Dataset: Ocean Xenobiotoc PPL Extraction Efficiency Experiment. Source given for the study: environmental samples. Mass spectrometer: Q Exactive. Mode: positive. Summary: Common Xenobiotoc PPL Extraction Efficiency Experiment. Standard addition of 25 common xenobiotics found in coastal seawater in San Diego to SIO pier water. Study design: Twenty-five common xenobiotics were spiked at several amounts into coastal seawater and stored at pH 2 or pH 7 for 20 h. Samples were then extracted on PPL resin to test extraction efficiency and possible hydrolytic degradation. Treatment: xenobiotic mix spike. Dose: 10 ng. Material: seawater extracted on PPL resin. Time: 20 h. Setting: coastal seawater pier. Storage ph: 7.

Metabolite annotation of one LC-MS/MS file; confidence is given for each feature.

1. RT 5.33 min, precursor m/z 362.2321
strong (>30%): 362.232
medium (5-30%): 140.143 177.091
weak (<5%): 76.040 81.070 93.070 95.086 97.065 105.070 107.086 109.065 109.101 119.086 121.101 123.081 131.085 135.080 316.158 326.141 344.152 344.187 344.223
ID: The ion is C21H32NO4+.
Peaks: m/z 362.232 C21H32NO4+ (precursor); m/z 344.223 C21H30NO3+ (loss of H2O); m/z 177.091 C11H13O2+ (loss of C10H19NO2); m/z 140.143 C9H18N+; m/z 135.080 C9H11O+; m/z 131.085 C10H11+; m/z 119.086 C9H11+; m/z 109.101 C8H13+; m/z 109.065 C7H9O+; m/z 107.086 C8H11+; m/z 105.070 C8H9+; m/z 97.065 C6H9O+; m/z 95.086 C7H11+; m/z 93.070 C7H9+; m/z 81.070 C6H9+; m/z 76.040 C2H6NO2+

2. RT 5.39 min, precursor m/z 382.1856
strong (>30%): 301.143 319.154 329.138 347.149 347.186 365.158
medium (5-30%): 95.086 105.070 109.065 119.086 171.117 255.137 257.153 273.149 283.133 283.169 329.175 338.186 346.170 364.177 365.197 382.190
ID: C19H28NO7+; most likely C19H24O7 as [M+NH4]+. No structure assigned.
Peaks: m/z 382.190 C19H28NO7+ (precursor); m/z 364.177 C19H26NO6+ (loss of H2O); m/z 347.149 C19H23O6+ (loss of H2O + NH3); m/z 319.154 C18H23O5+ (loss of CH5NO2); m/z 301.143 C18H21O4+ (loss of CH7NO3); m/z 283.133 C18H19O3+ (loss of CH9NO4); m/z 273.149 C17H21O3+ (loss of C2H7NO4); m/z 257.153 C17H21O2+ (loss of C2H7NO5); m/z 171.117 C13H15+; m/z 119.086 C9H11+; m/z 109.065 C7H9O+; m/z 105.070 C8H9+; m/z 95.086 C7H11+

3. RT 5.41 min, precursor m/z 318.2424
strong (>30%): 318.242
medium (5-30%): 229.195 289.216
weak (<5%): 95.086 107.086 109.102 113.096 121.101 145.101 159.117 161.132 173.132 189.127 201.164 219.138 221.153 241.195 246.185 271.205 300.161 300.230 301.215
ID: C20H32NO2+; most likely C20H31NO2 as [M+H]+. No structure assigned.
Peaks: m/z 318.242 C20H32NO2+ (precursor); m/z 289.216 C19H29O2+ (loss of CH3N); m/z 271.205 C19H27O+ (loss of CH5NO); m/z 246.185 C16H24NO+ (loss of C4H8O); m/z 241.195 C18H25+ (loss of C2H7NO2); m/z 229.195 C17H25+ (loss of C3H7NO2); m/z 221.153 C14H21O2+ (loss of C6H11N); m/z 219.138 C14H19O2+ (loss of C6H13N); m/z 201.164 C15H21+ (loss of C5H11NO2); m/z 189.127 C13H17O+ (loss of C7H15NO); m/z 173.132 C13H17+ (loss of C7H15NO2); m/z 161.132 C12H17+ (loss of C8H15NO2); m/z 159.117 C12H15+ (loss of C8H17NO2); m/z 145.101 C11H13+ (loss of C9H19NO2); m/z 113.096 C7H13O+; m/z 109.102 C8H13+; m/z 107.086 C8H11+; m/z 95.086 C7H11+

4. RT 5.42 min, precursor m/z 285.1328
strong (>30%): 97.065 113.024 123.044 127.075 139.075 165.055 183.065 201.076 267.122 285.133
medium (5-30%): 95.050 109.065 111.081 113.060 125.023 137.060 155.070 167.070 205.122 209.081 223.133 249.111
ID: The ion is C14H21O6+.
Peaks: m/z 285.133 C14H21O6+ (precursor); m/z 223.133 C13H19O3+ (loss of CH2O3); m/z 209.081 C11H13O4+ (loss of C3H8O2); m/z 205.122 C13H17O2+ (loss of CH4O4); m/z 201.076 C9H13O5+ (loss of C5H8O); m/z 183.065 C9H11O4+ (loss of C5H10O2); m/z 167.070 C9H11O3+ (loss of C5H10O3); m/z 165.055 C9H9O3+ (loss of C5H12O3); m/z 155.070 C8H11O3+ (loss of C6H10O3); m/z 139.075 C8H11O2+ (loss of C6H10O4); m/z 137.060 C8H9O2+ (loss of C6H12O4); m/z 127.075 C7H11O2+ (loss of C7H10O4); m/z 125.023 C6H5O3+ (loss of C8H16O3); m/z 123.044 C7H7O2+ (loss of C7H14O4); m/z 113.060 C6H9O2+ (loss of C8H12O4); m/z 113.024 C5H5O3+ (loss of C9H16O3); m/z 111.081 C7H11O+ (loss of C7H10O5); m/z 109.065 C7H9O+ (loss of C7H12O5); m/z 97.065 C6H9O+ (loss of C8H12O5); m/z 95.050 C6H7O+ (loss of C8H14O5)

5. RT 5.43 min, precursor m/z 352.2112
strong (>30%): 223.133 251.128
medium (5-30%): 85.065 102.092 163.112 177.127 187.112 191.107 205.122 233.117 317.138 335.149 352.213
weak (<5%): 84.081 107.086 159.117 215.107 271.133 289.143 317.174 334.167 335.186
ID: The ion is C19H30NO5+.
Peaks: m/z 352.213 C19H30NO5+ (precursor); m/z 251.128 C14H19O4+ (loss of C5H11NO); m/z 233.117 C14H17O3+ (loss of C5H13NO2); m/z 223.133 C13H19O3+ (loss of C6H11NO2); m/z 205.122 C13H17O2+ (loss of C6H13NO3); m/z 191.107 C12H15O2+ (loss of C7H15NO3); m/z 187.112 C13H15O+ (loss of C6H15NO4); m/z 177.127 C12H17O+ (loss of C7H13NO4); m/z 163.112 C11H15O+ (loss of C8H15NO4); m/z 85.065 C5H9O+

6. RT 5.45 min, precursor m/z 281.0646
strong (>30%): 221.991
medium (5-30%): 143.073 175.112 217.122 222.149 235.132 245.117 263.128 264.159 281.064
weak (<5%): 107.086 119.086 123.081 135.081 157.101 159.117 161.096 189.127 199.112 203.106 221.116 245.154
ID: The ion is C13H18BrN2+.
Possible structures for C13H18BrN2 [M]+ (probability): 2-(5-bromo-1H-indol-3-yl)ethyl-trimethylazanium, C[N+](C)(C)CCc1c[nH]c2ccc(Br)cc12 (7%); C[N+](C)(C)CCc1c[nH]c2cc(Br)ccc12 (in silico) (6%); none of these (87%)
Peaks: m/z 281.064 C13H18BrN2+ (precursor); m/z 221.991 C10H9BrN+ (loss of C3H9N); m/z 143.073 C10H9N+•

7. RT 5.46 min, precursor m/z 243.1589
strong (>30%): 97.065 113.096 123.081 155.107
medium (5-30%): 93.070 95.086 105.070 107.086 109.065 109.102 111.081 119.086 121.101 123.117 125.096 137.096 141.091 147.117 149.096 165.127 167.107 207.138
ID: C13H23O4+; most likely C13H22O4 as [M+H]+. No structure assigned.
Peaks: m/z 207.138 C13H19O2+ (loss of 2 H2O); m/z 167.107 C10H15O2+ (loss of C3H8O2); m/z 165.127 C11H17O+ (loss of C2H6O3); m/z 155.107 C9H15O2+ (loss of C4H8O2); m/z 149.096 C10H13O+ (loss of C3H10O3); m/z 147.117 C11H15+ (loss of C2H8O4); m/z 141.091 C8H13O2+ (loss of C5H10O2); m/z 137.096 C9H13O+ (loss of C4H10O3); m/z 125.096 C8H13O+ (loss of C5H10O3); m/z 123.117 C9H15+ (loss of C4H8O4); m/z 119.086 C9H11+ (loss of C4H12O4); m/z 113.096 C7H13O+ (loss of C6H10O3); m/z 111.081 C7H11O+ (loss of C6H12O3); m/z 109.102 C8H13+ (loss of C5H10O4); m/z 109.065 C7H9O+ (loss of C6H14O3); m/z 107.086 C8H11+ (loss of C5H12O4); m/z 105.070 C8H9+ (loss of C5H14O4); m/z 97.065 C6H9O+ (loss of C7H14O3); m/z 95.086 C7H11+ (loss of C6H12O4); m/z 93.070 C7H9+ (loss of C6H14O4)

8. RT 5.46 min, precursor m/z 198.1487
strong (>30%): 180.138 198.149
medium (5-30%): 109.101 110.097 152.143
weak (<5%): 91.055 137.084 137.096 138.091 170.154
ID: The ion is C11H20NO2+.
Peaks: m/z 198.149 C11H20NO2+ (precursor); m/z 180.138 C11H18NO+ (loss of H2O); m/z 170.154 C10H20NO+ (loss of CO); m/z 152.143 C10H18N+ (loss of CH2O2); m/z 138.091 C8H12NO+ (loss of C3H8O); m/z 110.097 C7H12N+ (loss of C4H8O2); m/z 109.101 C8H13+ (loss of C3H7NO2)
